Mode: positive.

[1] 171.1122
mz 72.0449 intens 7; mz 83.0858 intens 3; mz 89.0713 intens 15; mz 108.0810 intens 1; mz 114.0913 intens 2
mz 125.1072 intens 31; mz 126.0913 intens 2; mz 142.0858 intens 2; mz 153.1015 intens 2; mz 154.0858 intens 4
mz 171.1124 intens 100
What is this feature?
Ion formula C8H15N2O2+; adduct and structure open. tR 1117 s. CE 35.
Peaks:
  72.0449 C3H6NO+ (loss of C5H9NO)
  83.0858 C6H11+ (loss of C2H4N2O2)
  89.0713 C3H9N2O+ (loss of C5H6O)
  108.0810 C7H10N+ (loss of CH5NO2)
  114.0913 C6H12NO+ (loss of C2H3NO)
  125.1072 C7H13N2+ (loss of CH2O2)
  126.0913 C7H12NO+ (loss of CH3NO)
  142.0858 C7H12NO2+ (loss of CH3N)
  153.1015 C8H13N2O+ (loss of H2O)
  154.0858 C8H12NO2+ (loss of NH3)
  171.1124 C8H15N2O2+ (precursor)
Ranked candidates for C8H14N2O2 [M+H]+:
  1,5-diazecane-2,6-dione, O=C1CCCCNC(=O)CCN1 (0.10)
  not listed (0.90)

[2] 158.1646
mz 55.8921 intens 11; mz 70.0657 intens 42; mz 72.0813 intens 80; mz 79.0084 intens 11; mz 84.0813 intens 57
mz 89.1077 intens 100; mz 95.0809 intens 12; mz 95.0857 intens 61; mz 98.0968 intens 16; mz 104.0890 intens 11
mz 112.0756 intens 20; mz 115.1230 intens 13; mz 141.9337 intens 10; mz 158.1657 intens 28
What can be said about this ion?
Ion C8H20N3+, likely [M+H]+ of C8H19N3; structure open. Likely class: Organonitrogen compounds. tR 1120 s. CE 35.
Peaks:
  70.0657 C4H8N+ (loss of C4H12N2)
  72.0813 C4H10N+ (loss of C4H10N2)
  84.0813 C5H10N+ (loss of C3H10N2)
  89.1077 C4H13N2+ (loss of C4H7N)
  98.0968 C6H12N+ (loss of C2H8N2)
  115.1230 C6H15N2+ (loss of C2H5N)
  158.1657 C8H20N3+ (precursor)
Ranked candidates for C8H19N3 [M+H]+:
  NCC=CCNCCCCN (in silico) (0.15)
  CNCCCNCC=CCN (in silico) (0.03)
  not listed (0.82)

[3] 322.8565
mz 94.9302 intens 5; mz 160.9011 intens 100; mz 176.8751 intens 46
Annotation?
No confident match or formula. tR 1128 s. CE 35.

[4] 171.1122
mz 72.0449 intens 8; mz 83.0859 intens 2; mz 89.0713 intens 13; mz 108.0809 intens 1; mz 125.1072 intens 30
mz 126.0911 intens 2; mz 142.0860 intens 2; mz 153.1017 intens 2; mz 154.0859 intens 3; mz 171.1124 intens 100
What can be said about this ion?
Ion formula C8H15N2O2+; adduct and structure open. tR 1141 s. CE 35.
Peaks:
  72.0449 C3H6NO+ (loss of C5H9NO)
  83.0859 C6H11+ (loss of C2H4N2O2)
  89.0713 C3H9N2O+ (loss of C5H6O)
  108.0809 C7H10N+ (loss of CH5NO2)
  125.1072 C7H13N2+ (loss of CH2O2)
  126.0911 C7H12NO+ (loss of CH3NO)
  142.0860 C7H12NO2+ (loss of CH3N)
  153.1017 C8H13N2O+ (loss of H2O)
  154.0859 C8H12NO2+ (loss of NH3)
  171.1124 C8H15N2O2+ (precursor)
Ranked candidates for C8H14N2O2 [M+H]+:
  1,5-diazecane-2,6-dione, O=C1CCCCNC(=O)CCN1 (0.10)
  not listed (0.90)

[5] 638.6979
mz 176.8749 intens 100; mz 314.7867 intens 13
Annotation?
No annotation. tR 1148 s. CE 35.

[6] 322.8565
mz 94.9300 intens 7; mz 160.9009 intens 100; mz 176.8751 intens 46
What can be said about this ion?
Not annotated. tR 1151 s. CE 35.

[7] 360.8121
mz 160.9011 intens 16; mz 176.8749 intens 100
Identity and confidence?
Unassigned. tR 1154 s. CE 35.

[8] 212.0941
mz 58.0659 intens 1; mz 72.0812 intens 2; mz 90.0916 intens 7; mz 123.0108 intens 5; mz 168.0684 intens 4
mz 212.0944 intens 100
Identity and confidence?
Ion formula C7H18NO4S+; adduct and structure open. Likely class: Organic sulfonic acids and derivatives. tR 1161 s. CE 35.
Peaks:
  58.0659 C3H8N+
  72.0812 C4H10N+
  90.0916 C4H12NO+
  123.0108 C3H7O3S+ (loss of C4H11NO)
  168.0684 C5H14NO3S+ (loss of C2H4O)
  212.0944 C7H18NO4S+ (precursor)

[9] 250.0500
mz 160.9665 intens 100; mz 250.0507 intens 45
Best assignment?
Ion formula C7H17KNO4S+; adduct and structure open. Another ion of the same compound would help confirm this. tR 1165 s. CE 35.
Peaks:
  160.9665 C3H6KO3S+ (loss of C4H11NO)
  250.0507 C7H17KNO4S+ (precursor)

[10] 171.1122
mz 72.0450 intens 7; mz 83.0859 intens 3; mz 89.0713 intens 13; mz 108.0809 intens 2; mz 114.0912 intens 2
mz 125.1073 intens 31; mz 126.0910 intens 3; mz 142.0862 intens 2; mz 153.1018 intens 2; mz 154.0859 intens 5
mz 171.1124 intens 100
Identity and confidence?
Ion formula C8H15N2O2+; adduct and structure open. tR 1168 s. CE 35.
Peaks:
  72.0450 C3H6NO+ (loss of C5H9NO)
  83.0859 C6H11+ (loss of C2H4N2O2)
  89.0713 C3H9N2O+ (loss of C5H6O)
  108.0809 C7H10N+ (loss of CH5NO2)
  114.0912 C6H12NO+ (loss of C2H3NO)
  125.1073 C7H13N2+ (loss of CH2O2)
  126.0910 C7H12NO+ (loss of CH3NO)
  142.0862 C7H12NO2+ (loss of CH3N)
  153.1018 C8H13N2O+ (loss of H2O)
  154.0859 C8H12NO2+ (loss of NH3)
  171.1124 C8H15N2O2+ (precursor)
Ranked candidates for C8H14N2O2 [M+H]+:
  1,5-diazecane-2,6-dione, O=C1CCCCNC(=O)CCN1 (0.10)
  not listed (0.90)

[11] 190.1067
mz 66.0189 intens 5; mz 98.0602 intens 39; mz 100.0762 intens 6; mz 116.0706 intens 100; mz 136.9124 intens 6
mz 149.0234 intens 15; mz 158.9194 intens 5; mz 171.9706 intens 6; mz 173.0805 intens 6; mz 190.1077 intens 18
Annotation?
Ion formula C8H16NO4+; adduct and structure open. Likely class: Carboxylic acids and derivatives. tR 1175 s. CE 35.
Peaks:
  98.0602 C5H8NO+ (loss of C3H8O3)
  100.0762 C5H10NO+ (loss of C3H6O3)
  116.0706 C5H10NO2+ (loss of C3H6O2)
  173.0805 C8H13O4+ (loss of NH3)
  190.1077 C8H16NO4+ (precursor)

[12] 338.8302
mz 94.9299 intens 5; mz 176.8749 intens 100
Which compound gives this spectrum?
Unknown. tR 1175 s. CE 35.

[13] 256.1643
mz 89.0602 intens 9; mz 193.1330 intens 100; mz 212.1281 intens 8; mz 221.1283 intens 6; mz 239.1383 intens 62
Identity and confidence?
Ion C12H22N3O3+, likely [M+NH4]+ of C12H18N2O3; structure open. tR 1178 s. CE 35.
Peaks:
  193.1330 C11H17N2O+ (loss of CH5NO2)
  212.1281 C11H18NO3+ (loss of CH4N2)
  221.1283 C12H17N2O2+ (loss of H2O + NH3)
  239.1383 C12H19N2O3+ (loss of NH3)

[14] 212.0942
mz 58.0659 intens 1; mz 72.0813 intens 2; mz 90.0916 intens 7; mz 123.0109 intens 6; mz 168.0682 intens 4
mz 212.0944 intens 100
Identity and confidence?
Ion formula C7H18NO4S+; adduct and structure open. tR 1185 s. CE 35.
Peaks:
  58.0659 C3H8N+
  72.0813 C4H10N+
  90.0916 C4H12NO+
  123.0109 C3H7O3S+ (loss of C4H11NO)
  168.0682 C5H14NO3S+ (loss of C2H4O)
  212.0944 C7H18NO4S+ (precursor)

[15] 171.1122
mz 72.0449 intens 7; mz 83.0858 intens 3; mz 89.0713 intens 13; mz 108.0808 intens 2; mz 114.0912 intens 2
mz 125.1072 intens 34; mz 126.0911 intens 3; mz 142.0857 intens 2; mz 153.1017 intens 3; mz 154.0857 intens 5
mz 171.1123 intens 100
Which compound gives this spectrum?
Ion formula C8H15N2O2+; adduct and structure open. tR 1192 s. CE 35.
Peaks:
  72.0449 C3H6NO+ (loss of C5H9NO)
  83.0858 C6H11+ (loss of C2H4N2O2)
  89.0713 C3H9N2O+ (loss of C5H6O)
  108.0808 C7H10N+ (loss of CH5NO2)
  114.0912 C6H12NO+ (loss of C2H3NO)
  125.1072 C7H13N2+ (loss of CH2O2)
  126.0911 C7H12NO+ (loss of CH3NO)
  142.0857 C7H12NO2+ (loss of CH3N)
  153.1017 C8H13N2O+ (loss of H2O)
  154.0857 C8H12NO2+ (loss of NH3)
  171.1123 C8H15N2O2+ (precursor)
Ranked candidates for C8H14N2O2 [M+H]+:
  1,5-diazecane-2,6-dione, O=C1CCCCNC(=O)CCN1 (0.10)
  not listed (0.90)

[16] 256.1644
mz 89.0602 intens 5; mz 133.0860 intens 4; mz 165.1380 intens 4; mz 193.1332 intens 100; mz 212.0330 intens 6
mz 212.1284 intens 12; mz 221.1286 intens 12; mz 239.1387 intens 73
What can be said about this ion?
Ion C12H22N3O3+, likely [M+NH4]+ of C12H18N2O3; structure open. tR 1202 s. CE 35.
Peaks:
  165.1380 C10H17N2+ (loss of C2H5NO3)
  193.1332 C11H17N2O+ (loss of CH5NO2)
  212.1284 C11H18NO3+ (loss of CH4N2)
  221.1286 C12H17N2O2+ (loss of H2O + NH3)
  239.1387 C12H19N2O3+ (loss of NH3)

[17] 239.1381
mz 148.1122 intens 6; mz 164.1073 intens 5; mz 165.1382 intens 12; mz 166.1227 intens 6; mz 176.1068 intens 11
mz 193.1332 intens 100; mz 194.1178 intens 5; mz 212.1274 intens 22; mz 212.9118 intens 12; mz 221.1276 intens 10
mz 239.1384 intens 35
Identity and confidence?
Ion formula C12H19N2O3+; adduct and structure open. tR 1202 s. CE 35.
Peaks:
  148.1122 C10H14N+ (loss of C2H5NO3)
  164.1073 C10H14NO+ (loss of C2H5NO2)
  165.1382 C10H17N2+ (loss of C2H2O3)
  166.1227 C10H16NO+ (loss of C2H3NO2)
  176.1068 C11H14NO+ (loss of CH5NO2)
  193.1332 C11H17N2O+ (loss of CH2O2)
  194.1178 C11H16NO2+ (loss of CH3NO)
  212.1274 C11H18NO3+ (loss of HCN)
  221.1276 C12H17N2O2+ (loss of H2O)
  239.1384 C12H19N2O3+ (precursor)

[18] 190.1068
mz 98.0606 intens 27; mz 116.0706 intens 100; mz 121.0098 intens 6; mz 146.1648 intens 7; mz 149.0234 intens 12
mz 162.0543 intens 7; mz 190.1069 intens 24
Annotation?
Ion formula C8H16NO4+; adduct and structure open. Likely class: Carboxylic acids and derivatives. tR 1205 s. CE 35.
Peaks:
  98.0606 C5H8NO+ (loss of C3H8O3)
  116.0706 C5H10NO2+ (loss of C3H6O2)
  190.1069 C8H16NO4+ (precursor)

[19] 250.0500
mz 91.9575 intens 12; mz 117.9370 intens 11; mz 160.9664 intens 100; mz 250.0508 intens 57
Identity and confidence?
Ion formula C7H17KNO4S+; adduct and structure open. Another ion of the same compound would help confirm this. tR 1212 s. CE 35.
Peaks:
  160.9664 C3H6KO3S+ (loss of C4H11NO)
  250.0508 C7H17KNO4S+ (precursor)

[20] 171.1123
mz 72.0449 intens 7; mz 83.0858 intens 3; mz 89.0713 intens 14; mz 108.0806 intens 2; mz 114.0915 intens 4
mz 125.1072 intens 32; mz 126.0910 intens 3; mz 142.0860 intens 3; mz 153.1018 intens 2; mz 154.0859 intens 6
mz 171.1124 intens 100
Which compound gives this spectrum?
Ion formula C8H15N2O2+; adduct and structure open. tR 1216 s. CE 35.
Peaks:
  72.0449 C3H6NO+ (loss of C5H9NO)
  83.0858 C6H11+ (loss of C2H4N2O2)
  89.0713 C3H9N2O+ (loss of C5H6O)
  108.0806 C7H10N+ (loss of CH5NO2)
  114.0915 C6H12NO+ (loss of C2H3NO)
  125.1072 C7H13N2+ (loss of CH2O2)
  126.0910 C7H12NO+ (loss of CH3NO)
  142.0860 C7H12NO2+ (loss of CH3N)
  153.1018 C8H13N2O+ (loss of H2O)
  154.0859 C8H12NO2+ (loss of NH3)
  171.1124 C8H15N2O2+ (precursor)
Ranked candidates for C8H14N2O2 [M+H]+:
  1,5-diazecane-2,6-dione, O=C1CCCCNC(=O)CCN1 (0.10)
  not listed (0.90)

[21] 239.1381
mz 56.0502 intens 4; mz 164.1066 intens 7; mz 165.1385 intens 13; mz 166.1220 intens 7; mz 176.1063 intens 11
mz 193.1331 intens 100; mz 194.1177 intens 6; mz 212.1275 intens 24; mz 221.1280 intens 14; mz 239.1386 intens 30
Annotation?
Ion formula C12H19N2O3+; adduct and structure open. Likely class: Carboxylic acids and derivatives. tR 1226 s. CE 35.
Peaks:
  56.0502 C3H6N+
  164.1066 C10H14NO+ (loss of C2H5NO2)
  165.1385 C10H17N2+ (loss of C2H2O3)
  166.1220 C10H16NO+ (loss of C2H3NO2)
  176.1063 C11H14NO+ (loss of CH5NO2)
  193.1331 C11H17N2O+ (loss of CH2O2)
  194.1177 C11H16NO2+ (loss of CH3NO)
  212.1275 C11H18NO3+ (loss of HCN)
  221.1280 C12H17N2O2+ (loss of H2O)
  239.1386 C12H19N2O3+ (precursor)

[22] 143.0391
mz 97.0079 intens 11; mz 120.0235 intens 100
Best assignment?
No confident match or formula. tR 1226 s. CE 35.

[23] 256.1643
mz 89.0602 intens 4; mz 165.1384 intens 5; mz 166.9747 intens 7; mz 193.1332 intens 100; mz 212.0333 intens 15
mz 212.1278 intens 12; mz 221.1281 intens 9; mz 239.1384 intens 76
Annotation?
Ion C12H22N3O3+, likely [M+NH4]+ of C12H18N2O3; structure open. tR 1230 s. CE 35.
Peaks:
  165.1384 C10H17N2+ (loss of C2H5NO3)
  193.1332 C11H17N2O+ (loss of CH5NO2)
  212.1278 C11H18NO3+ (loss of CH4N2)
  221.1281 C12H17N2O2+ (loss of H2O + NH3)
  239.1384 C12H19N2O3+ (loss of NH3)

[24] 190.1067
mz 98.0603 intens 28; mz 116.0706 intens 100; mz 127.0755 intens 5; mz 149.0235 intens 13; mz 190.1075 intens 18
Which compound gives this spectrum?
Ion formula C8H16NO4+; adduct and structure open. Likely class: Carboxylic acids and derivatives. tR 1233 s. CE 35.
Peaks:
  98.0603 C5H8NO+ (loss of C3H8O3)
  116.0706 C5H10NO2+ (loss of C3H6O2)
  127.0755 C7H11O2+ (loss of CH5NO2)
  190.1075 C8H16NO4+ (precursor)

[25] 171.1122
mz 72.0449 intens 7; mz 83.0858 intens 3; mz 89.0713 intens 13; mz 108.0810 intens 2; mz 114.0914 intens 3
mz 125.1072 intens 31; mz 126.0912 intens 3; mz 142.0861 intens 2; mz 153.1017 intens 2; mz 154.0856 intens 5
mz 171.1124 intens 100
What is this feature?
Ion formula C8H15N2O2+; adduct and structure open. tR 1240 s. CE 35.
Peaks:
  72.0449 C3H6NO+ (loss of C5H9NO)
  83.0858 C6H11+ (loss of C2H4N2O2)
  89.0713 C3H9N2O+ (loss of C5H6O)
  108.0810 C7H10N+ (loss of CH5NO2)
  114.0914 C6H12NO+ (loss of C2H3NO)
  125.1072 C7H13N2+ (loss of CH2O2)
  126.0912 C7H12NO+ (loss of CH3NO)
  142.0861 C7H12NO2+ (loss of CH3N)
  153.1017 C8H13N2O+ (loss of H2O)
  154.0856 C8H12NO2+ (loss of NH3)
  171.1124 C8H15N2O2+ (precursor)
Ranked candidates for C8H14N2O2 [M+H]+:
  1,5-diazecane-2,6-dione, O=C1CCCCNC(=O)CCN1 (0.10)
  not listed (0.90)

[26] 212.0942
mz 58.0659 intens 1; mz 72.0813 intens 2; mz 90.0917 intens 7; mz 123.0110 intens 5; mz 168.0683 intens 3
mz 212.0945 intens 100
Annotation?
Ion formula C7H18NO4S+; adduct and structure open. Likely class: Organic sulfonic acids and derivatives. tR 1247 s. CE 35.
Peaks:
  58.0659 C3H8N+
  72.0813 C4H10N+
  90.0917 C4H12NO+
  123.0110 C3H7O3S+ (loss of C4H11NO)
  168.0683 C5H14NO3S+ (loss of C2H4O)
  212.0945 C7H18NO4S+ (precursor)

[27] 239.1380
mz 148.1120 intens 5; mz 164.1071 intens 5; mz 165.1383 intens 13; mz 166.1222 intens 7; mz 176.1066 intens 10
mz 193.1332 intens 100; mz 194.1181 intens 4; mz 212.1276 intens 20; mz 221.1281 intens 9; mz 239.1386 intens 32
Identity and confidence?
Ion formula C12H19N2O3+; adduct and structure open. Likely class: Carboxylic acids and derivatives. tR 1250 s. CE 35.
Peaks:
  148.1120 C10H14N+ (loss of C2H5NO3)
  164.1071 C10H14NO+ (loss of C2H5NO2)
  165.1383 C10H17N2+ (loss of C2H2O3)
  166.1222 C10H16NO+ (loss of C2H3NO2)
  176.1066 C11H14NO+ (loss of CH5NO2)
  193.1332 C11H17N2O+ (loss of CH2O2)
  194.1181 C11H16NO2+ (loss of CH3NO)
  212.1276 C11H18NO3+ (loss of HCN)
  221.1281 C12H17N2O2+ (loss of H2O)
  239.1386 C12H19N2O3+ (precursor)

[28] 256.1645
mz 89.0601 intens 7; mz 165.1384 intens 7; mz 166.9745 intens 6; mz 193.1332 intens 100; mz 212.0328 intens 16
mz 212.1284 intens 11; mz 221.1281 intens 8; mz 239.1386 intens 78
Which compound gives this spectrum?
Ion C12H22N3O3+, likely [M+NH4]+ of C12H18N2O3; structure open. tR 1254 s. CE 35.
Peaks:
  165.1384 C10H17N2+ (loss of C2H5NO3)
  193.1332 C11H17N2O+ (loss of CH5NO2)
  212.1284 C11H18NO3+ (loss of CH4N2)
  221.1281 C12H17N2O2+ (loss of H2O + NH3)
  239.1386 C12H19N2O3+ (loss of NH3)

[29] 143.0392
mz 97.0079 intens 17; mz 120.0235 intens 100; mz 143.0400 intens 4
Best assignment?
Unknown. tR 1257 s. CE 35.

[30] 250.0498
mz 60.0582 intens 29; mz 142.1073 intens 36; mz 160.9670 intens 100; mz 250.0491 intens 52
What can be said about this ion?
Ion formula C7H17KNO4S+; adduct and structure open. Another ion of the same compound would help confirm this. tR 1261 s. CE 35.
Peaks:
  160.9670 C3H6KO3S+ (loss of C4H11NO)
  250.0491 C7H17KNO4S+ (precursor)

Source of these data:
Species: Mus musculus
MS platform: Thermo Q Exactive Orbitrap
Study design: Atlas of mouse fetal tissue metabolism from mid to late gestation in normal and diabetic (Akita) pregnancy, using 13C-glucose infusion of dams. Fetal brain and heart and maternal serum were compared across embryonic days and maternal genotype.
Sample metadata: health: normal pregnancy (euglycemic); time: embryonic day 15; treatment: 13C-glucose infusion of dam for 3 hours; material: fetal brain; genotype: wild type dam
Study: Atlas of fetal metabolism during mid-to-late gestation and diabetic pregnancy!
